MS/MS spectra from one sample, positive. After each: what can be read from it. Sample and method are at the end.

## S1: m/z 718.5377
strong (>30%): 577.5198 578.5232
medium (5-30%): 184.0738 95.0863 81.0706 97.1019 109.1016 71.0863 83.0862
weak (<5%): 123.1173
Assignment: The ion is C39H77NO8P+. (p = 1.00). Retention 14.8 min.
Peak assignments: 577.5198 C37H69O4+ | 184.0738 C5H15NO4P+ | 123.1173 C9H15+ | 109.1016 C8H13+ | 97.1019 C7H13+ | 95.0863 C7H11+ | 83.0862 C6H11+ | 81.0706 C6H9+ | 71.0863 C5H11+

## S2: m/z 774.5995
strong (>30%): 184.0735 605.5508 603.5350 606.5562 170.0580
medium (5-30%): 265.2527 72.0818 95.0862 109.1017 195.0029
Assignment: [M+H]+ of PC 35:1, C43H84NO8P (rule-based lipid annotation). Retention 14.8 min.
Peak assignments: 605.5508 C39H73O4+ | 603.5350 C39H71O4+ | 265.2527 C18H33O+ | 184.0735 C5H15NO4P+ | 170.0580 C4H13NO4P+ | 109.1017 C8H13+ | 95.0862 C7H11+ | 72.0818 C4H10N+

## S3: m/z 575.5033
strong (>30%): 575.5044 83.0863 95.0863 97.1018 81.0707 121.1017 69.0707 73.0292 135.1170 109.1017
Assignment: The ion is C37H67O4+. (p = 0.99). Retention 14.9 min.
Peak assignments: 575.5044 precursor | 135.1170 C10H15+ | 121.1017 C9H13+ | 109.1017 C8H13+ | 97.1018 C7H13+ | 95.0863 C7H11+ | 83.0863 C6H11+ | 81.0707 C6H9+ | 73.0292 C3H5O2+ | 69.0707 C5H9+

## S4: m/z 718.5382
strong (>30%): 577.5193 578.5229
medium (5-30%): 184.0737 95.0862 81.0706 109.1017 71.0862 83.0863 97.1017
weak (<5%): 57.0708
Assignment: The ion is C39H77NO8P+. Class: Glycerophospholipids. (p = 1.00). Retention 14.9 min.
Peak assignments: 577.5193 C37H69O4+ | 184.0737 C5H15NO4P+ | 109.1017 C8H13+ | 97.1017 C7H13+ | 95.0862 C7H11+ | 83.0863 C6H11+ | 81.0706 C6H9+ | 71.0862 C5H11+ | 57.0708 C4H9+

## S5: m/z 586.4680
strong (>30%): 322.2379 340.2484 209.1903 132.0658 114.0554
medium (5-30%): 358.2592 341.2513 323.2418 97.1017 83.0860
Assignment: C33H64NO7+; most likely C33H63NO7 as [M+H]+. No structure assigned. (p = 0.98). Retention 14.9 min.
Peak assignments: 358.2592 C19H36NO5+ | 340.2484 C19H34NO4+ | 322.2379 C19H32NO3+ | 209.1903 C14H25O+ | 132.0658 C5H10NO3+ | 114.0554 C5H8NO2+ | 97.1017 C7H13+ | 83.0860 C6H11+

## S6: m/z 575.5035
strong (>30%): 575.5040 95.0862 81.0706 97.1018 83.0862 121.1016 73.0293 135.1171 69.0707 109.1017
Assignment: The ion is C37H67O4+. (p = 0.99). Retention 15.0 min.
Peak assignments: 575.5040 precursor | 135.1171 C10H15+ | 121.1016 C9H13+ | 109.1017 C8H13+ | 97.1018 C7H13+ | 95.0862 C7H11+ | 83.0862 C6H11+ | 81.0706 C6H9+ | 73.0293 C3H5O2+ | 69.0707 C5H9+

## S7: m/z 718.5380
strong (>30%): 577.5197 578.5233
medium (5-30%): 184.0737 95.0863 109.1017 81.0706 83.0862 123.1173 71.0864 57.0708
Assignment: The ion is C39H77NO8P+. Class: Glycerophospholipids. (p = 1.00). Retention 15.0 min.
Peak assignments: 577.5197 C37H69O4+ | 184.0737 C5H15NO4P+ | 123.1173 C9H15+ | 109.1017 C8H13+ | 95.0863 C7H11+ | 83.0862 C6H11+ | 81.0706 C6H9+ | 71.0864 C5H11+ | 57.0708 C4H9+

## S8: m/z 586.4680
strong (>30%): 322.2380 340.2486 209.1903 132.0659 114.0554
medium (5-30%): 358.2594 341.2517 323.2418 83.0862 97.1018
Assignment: C33H64NO7+; most likely C33H63NO7 as [M+H]+. No structure assigned. (p = 0.98). Retention 15.0 min.
Peak assignments: 358.2594 C19H36NO5+ | 340.2486 C19H34NO4+ | 322.2380 C19H32NO3+ | 209.1903 C14H25O+ | 132.0659 C5H10NO3+ | 114.0554 C5H8NO2+ | 97.1018 C7H13+ | 83.0862 C6H11+

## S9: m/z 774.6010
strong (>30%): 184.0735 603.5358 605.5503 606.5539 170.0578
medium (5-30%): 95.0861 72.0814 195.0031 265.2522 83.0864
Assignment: Lipid: PC 35:1 (C43H84NO8P, [M+H]+). Retention 15.0 min.
Peak assignments: 605.5503 C39H73O4+ | 603.5358 C39H71O4+ | 265.2522 C18H33O+ | 184.0735 C5H15NO4P+ | 170.0578 C4H13NO4P+ | 95.0861 C7H11+ | 83.0864 C6H11+ | 72.0814 C4H10N+

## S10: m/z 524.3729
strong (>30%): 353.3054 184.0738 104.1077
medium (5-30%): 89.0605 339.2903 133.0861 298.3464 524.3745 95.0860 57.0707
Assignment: Fragments are those of a lysophosphatidylcholine. Mass fits LPC 18:0, C26H54NO7P, as [M+H]+. Branching and the place of the chain on the backbone are not determined. Retention 15.1 min.
Peak assignments: 524.3745 precursor | 353.3054 C22H41O3+ | 339.2903 C21H39O3+ | 298.3464 C20H44N+ | 184.0738 C5H15NO4P+ | 104.1077 C5H14NO+ | 95.0860 C7H11+ | 57.0707 C4H9+

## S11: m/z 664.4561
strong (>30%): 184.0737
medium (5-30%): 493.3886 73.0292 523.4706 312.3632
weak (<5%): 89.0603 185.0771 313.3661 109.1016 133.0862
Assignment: C34H67NO9P+; most likely C34H66NO9P as [M+H]+. No structure assigned. Class: Glycerophospholipids. (p = 0.95). Retention 15.1 min.
Peak assignments: 493.3886 C30H53O5+ | 312.3632 C21H46N+ | 184.0737 C5H15NO4P+ | 73.0292 C3H5O2+

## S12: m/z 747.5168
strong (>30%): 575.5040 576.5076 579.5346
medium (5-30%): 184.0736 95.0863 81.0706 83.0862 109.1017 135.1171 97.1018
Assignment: C40H76O10P+; most likely C40H75O10P as [M+H]+. No structure assigned. Class: Glycerophospholipids. (p = 0.96). Retention 15.1 min.
Peak assignments: 579.5346 C37H71O4+ | 575.5040 C37H67O4+ | 184.0736 C9H12O4+• | 135.1171 C10H15+ | 109.1017 C8H13+ | 97.1018 C7H13+ | 95.0863 C7H11+ | 83.0862 C6H11+ | 81.0706 C6H9+

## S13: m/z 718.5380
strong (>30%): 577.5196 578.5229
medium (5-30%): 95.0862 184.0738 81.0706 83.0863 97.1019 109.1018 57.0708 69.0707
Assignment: The ion is C39H77NO8P+. Class: Glycerophospholipids. (p = 1.00). Retention 15.1 min.
Peak assignments: 577.5196 C37H69O4+ | 184.0738 C5H15NO4P+ | 109.1018 C8H13+ | 97.1019 C7H13+ | 95.0862 C7H11+ | 83.0863 C6H11+ | 81.0706 C6H9+ | 69.0707 C5H9+ | 57.0708 C4H9+

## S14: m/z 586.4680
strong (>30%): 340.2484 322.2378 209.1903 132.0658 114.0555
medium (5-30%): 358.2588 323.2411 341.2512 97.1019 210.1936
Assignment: C33H64NO7+; most likely C33H63NO7 as [M+H]+. No structure assigned. (p = 0.98). Retention 15.1 min.
Peak assignments: 358.2588 C19H36NO5+ | 340.2484 C19H34NO4+ | 322.2378 C19H32NO3+ | 209.1903 C14H25O+ | 132.0658 C5H10NO3+ | 114.0555 C5H8NO2+ | 97.1019 C7H13+

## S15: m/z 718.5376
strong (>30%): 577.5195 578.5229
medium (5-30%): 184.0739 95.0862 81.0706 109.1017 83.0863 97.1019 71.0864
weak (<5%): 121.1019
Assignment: The ion is C39H77NO8P+. Class: Glycerophospholipids. (p = 1.00). Retention 15.3 min.
Peak assignments: 577.5195 C37H69O4+ | 184.0739 C5H15NO4P+ | 121.1019 C9H13+ | 109.1017 C8H13+ | 97.1019 C7H13+ | 95.0862 C7H11+ | 83.0863 C6H11+ | 81.0706 C6H9+ | 71.0864 C5H11+

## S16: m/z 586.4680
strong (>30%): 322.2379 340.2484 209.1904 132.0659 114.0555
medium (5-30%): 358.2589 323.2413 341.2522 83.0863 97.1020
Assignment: C33H64NO7+; most likely C33H63NO7 as [M+H]+. No structure assigned. (p = 0.98). Retention 15.3 min.
Peak assignments: 358.2589 C19H36NO5+ | 340.2484 C19H34NO4+ | 322.2379 C19H32NO3+ | 209.1904 C14H25O+ | 132.0659 C5H10NO3+ | 114.0555 C5H8NO2+ | 97.1020 C7H13+ | 83.0863 C6H11+

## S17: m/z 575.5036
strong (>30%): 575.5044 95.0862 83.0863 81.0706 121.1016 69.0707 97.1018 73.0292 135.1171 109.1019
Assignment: The ion is C37H67O4+. Class: Glycerolipids. (p = 1.00). Retention 15.3 min.
Peak assignments: 575.5044 precursor | 135.1171 C10H15+ | 121.1016 C9H13+ | 109.1019 C8H13+ | 97.1018 C7H13+ | 95.0862 C7H11+ | 83.0863 C6H11+ | 81.0706 C6H9+ | 73.0292 C3H5O2+ | 69.0707 C5H9+

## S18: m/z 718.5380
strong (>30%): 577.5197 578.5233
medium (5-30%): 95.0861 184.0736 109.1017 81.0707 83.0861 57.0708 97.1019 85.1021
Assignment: The ion is C39H77NO8P+. Class: Glycerophospholipids. (p = 1.00). Retention 15.4 min.
Peak assignments: 577.5197 C37H69O4+ | 184.0736 C5H15NO4P+ | 109.1017 C8H13+ | 97.1019 C7H13+ | 95.0861 C7H11+ | 85.1021 C6H13+ | 83.0861 C6H11+ | 81.0707 C6H9+ | 57.0708 C4H9+

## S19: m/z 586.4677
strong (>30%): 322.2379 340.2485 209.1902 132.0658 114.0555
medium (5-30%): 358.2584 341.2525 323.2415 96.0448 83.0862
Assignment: C33H64NO7+; most likely C33H63NO7 as [M+H]+. No structure assigned. (p = 0.98). Retention 15.4 min.
Peak assignments: 358.2584 C19H36NO5+ | 340.2485 C19H34NO4+ | 322.2379 C19H32NO3+ | 209.1902 C14H25O+ | 132.0658 C5H10NO3+ | 114.0555 C5H8NO2+ | 96.0448 C5H6NO+ | 83.0862 C6H11+

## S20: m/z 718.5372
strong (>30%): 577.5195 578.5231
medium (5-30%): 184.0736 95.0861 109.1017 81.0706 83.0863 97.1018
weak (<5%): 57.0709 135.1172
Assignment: The ion is C39H77NO8P+. Class: Glycerophospholipids. (p = 1.00). Retention 15.5 min.
Peak assignments: 577.5195 C37H69O4+ | 184.0736 C5H15NO4P+ | 135.1172 C10H15+ | 109.1017 C8H13+ | 97.1018 C7H13+ | 95.0861 C7H11+ | 83.0863 C6H11+ | 81.0706 C6H9+ | 57.0709 C4H9+

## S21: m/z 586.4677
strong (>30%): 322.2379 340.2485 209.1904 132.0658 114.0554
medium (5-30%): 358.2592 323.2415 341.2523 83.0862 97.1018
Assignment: C33H64NO7+; most likely C33H63NO7 as [M+H]+. No structure assigned. (p = 0.98). Retention 15.5 min.
Peak assignments: 358.2592 C19H36NO5+ | 340.2485 C19H34NO4+ | 322.2379 C19H32NO3+ | 209.1904 C14H25O+ | 132.0658 C5H10NO3+ | 114.0554 C5H8NO2+ | 97.1018 C7H13+ | 83.0862 C6H11+

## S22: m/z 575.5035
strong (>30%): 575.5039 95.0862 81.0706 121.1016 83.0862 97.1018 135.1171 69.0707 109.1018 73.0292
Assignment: The ion is C37H67O4+. Class: Glycerolipids. (p = 1.00). Retention 15.6 min.
Peak assignments: 575.5039 precursor | 135.1171 C10H15+ | 121.1016 C9H13+ | 109.1018 C8H13+ | 97.1018 C7H13+ | 95.0862 C7H11+ | 83.0862 C6H11+ | 81.0706 C6H9+ | 73.0292 C3H5O2+ | 69.0707 C5H9+

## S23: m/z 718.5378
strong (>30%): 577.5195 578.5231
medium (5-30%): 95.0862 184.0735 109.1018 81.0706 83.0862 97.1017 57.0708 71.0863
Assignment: The ion is C39H77NO8P+. (p = 1.00). Retention 15.6 min.
Peak assignments: 577.5195 C37H69O4+ | 184.0735 C5H15NO4P+ | 109.1018 C8H13+ | 97.1017 C7H13+ | 95.0862 C7H11+ | 83.0862 C6H11+ | 81.0706 C6H9+ | 71.0863 C5H11+ | 57.0708 C4H9+

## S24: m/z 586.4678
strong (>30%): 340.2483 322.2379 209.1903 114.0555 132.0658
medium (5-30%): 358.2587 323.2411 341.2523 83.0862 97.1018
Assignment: C33H64NO7+; most likely C33H63NO7 as [M+H]+. No structure assigned. (p = 0.98). Retention 15.6 min.
Peak assignments: 358.2587 C19H36NO5+ | 340.2483 C19H34NO4+ | 322.2379 C19H32NO3+ | 209.1903 C14H25O+ | 132.0658 C5H10NO3+ | 114.0555 C5H8NO2+ | 97.1018 C7H13+ | 83.0862 C6H11+

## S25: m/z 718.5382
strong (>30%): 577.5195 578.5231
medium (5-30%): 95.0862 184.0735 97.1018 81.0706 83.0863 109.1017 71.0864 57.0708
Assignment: The ion is C39H77NO8P+. Class: Glycerophospholipids. (p = 1.00). Retention 15.7 min.
Peak assignments: 577.5195 C37H69O4+ | 184.0735 C5H15NO4P+ | 109.1017 C8H13+ | 97.1018 C7H13+ | 95.0862 C7H11+ | 83.0863 C6H11+ | 81.0706 C6H9+ | 71.0864 C5H11+ | 57.0708 C4H9+

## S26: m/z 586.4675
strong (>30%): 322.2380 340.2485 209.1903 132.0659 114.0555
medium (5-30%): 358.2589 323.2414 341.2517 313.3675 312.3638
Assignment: C33H64NO7+; most likely C33H63NO7 as [M+H]+. No structure assigned. (p = 0.98). Retention 15.7 min.
Peak assignments: 358.2589 C19H36NO5+ | 340.2485 C19H34NO4+ | 322.2380 C19H32NO3+ | 312.3638 C21H46N+ | 209.1903 C14H25O+ | 132.0659 C5H10NO3+ | 114.0555 C5H8NO2+

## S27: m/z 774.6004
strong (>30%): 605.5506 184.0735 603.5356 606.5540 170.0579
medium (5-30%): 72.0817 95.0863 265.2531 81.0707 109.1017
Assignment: phosphatidylcholine; PC 35:1; C43H84NO8P; [M+H]+. Sum composition; the individual chains are not resolved. Retention 15.7 min.
Peak assignments: 605.5506 C39H73O4+ | 603.5356 C39H71O4+ | 265.2531 C18H33O+ | 184.0735 C5H15NO4P+ | 170.0579 C4H13NO4P+ | 109.1017 C8H13+ | 95.0863 C7H11+ | 81.0707 C6H9+ | 72.0817 C4H10N+

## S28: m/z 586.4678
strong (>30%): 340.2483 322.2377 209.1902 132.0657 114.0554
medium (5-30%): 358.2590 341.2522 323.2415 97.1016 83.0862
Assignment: C33H64NO7+; most likely C33H63NO7 as [M+H]+. No structure assigned. (p = 0.98). Retention 15.9 min.
Peak assignments: 358.2590 C19H36NO5+ | 340.2483 C19H34NO4+ | 322.2377 C19H32NO3+ | 209.1902 C14H25O+ | 132.0657 C5H10NO3+ | 114.0554 C5H8NO2+ | 97.1016 C7H13+ | 83.0862 C6H11+

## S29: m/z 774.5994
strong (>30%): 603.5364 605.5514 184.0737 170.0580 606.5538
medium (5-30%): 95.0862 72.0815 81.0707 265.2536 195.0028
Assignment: Fragments are those of a phosphatidylcholine. Mass fits PC 35:1, C43H84NO8P, as [M+H]+. Sum composition; the individual chains are not resolved. Retention 15.9 min.
Peak assignments: 605.5514 C39H73O4+ | 603.5364 C39H71O4+ | 265.2536 C18H33O+ | 184.0737 C5H15NO4P+ | 170.0580 C4H13NO4P+ | 95.0862 C7H11+ | 81.0707 C6H9+ | 72.0815 C4H10N+

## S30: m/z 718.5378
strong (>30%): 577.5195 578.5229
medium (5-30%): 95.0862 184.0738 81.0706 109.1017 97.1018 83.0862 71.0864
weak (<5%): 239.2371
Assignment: The ion is C39H77NO8P+. Class: Glycerophospholipids. (p = 1.00). Retention 15.9 min.
Peak assignments: 577.5195 C37H69O4+ | 239.2371 C16H31O+ | 184.0738 C5H15NO4P+ | 109.1017 C8H13+ | 97.1018 C7H13+ | 95.0862 C7H11+ | 83.0862 C6H11+ | 81.0706 C6H9+ | 71.0864 C5H11+

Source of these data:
Species: Nostoc punctiforme
Instrument: Q Exactive
Preparation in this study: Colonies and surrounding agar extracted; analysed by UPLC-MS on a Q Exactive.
Strain: ATCC 29133 (PCC 73102)
Extract: colony and surrounding agar
Genotype: pks2 knockout
Title: Nostoc punctiforme ATCC 29133
Repository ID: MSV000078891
